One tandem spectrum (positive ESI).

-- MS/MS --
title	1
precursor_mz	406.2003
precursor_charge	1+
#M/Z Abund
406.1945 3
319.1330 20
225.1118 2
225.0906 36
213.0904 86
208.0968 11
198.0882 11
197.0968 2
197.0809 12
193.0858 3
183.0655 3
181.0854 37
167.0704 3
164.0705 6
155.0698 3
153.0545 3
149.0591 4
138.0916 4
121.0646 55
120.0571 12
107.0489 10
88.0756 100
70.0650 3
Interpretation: Ion C25H28NO4+, likely [M+H]+ of C25H27NO4; structure open. (p = 0.86). Retention time: 356 s.
Fragment ions: 319.1330: C21H19O3+; 225.0906: C15H13O2+; 213.0904: C14H13O2+; 208.0968: C11H14NO3+; 198.0882: C10H14O4+•; 197.0809: C10H13O4+; 181.0854: C10H13O3+; 164.0705: C9H10NO2+; 121.0646: C8H9O+; 120.0571: C8H8O+•; 107.0489: C7H7O+; 88.0756: C4H10NO+

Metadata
Organism: Nicotiana benthamiana
Acquired on: Q Exactive
Preparation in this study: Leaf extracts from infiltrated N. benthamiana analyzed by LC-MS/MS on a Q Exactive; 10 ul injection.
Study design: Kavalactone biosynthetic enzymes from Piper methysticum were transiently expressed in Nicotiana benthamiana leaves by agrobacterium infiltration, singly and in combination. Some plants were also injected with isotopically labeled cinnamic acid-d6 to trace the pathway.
Treatment: no labeled substrate
Genotype: expressing PmOMT4
Material: leaf
Data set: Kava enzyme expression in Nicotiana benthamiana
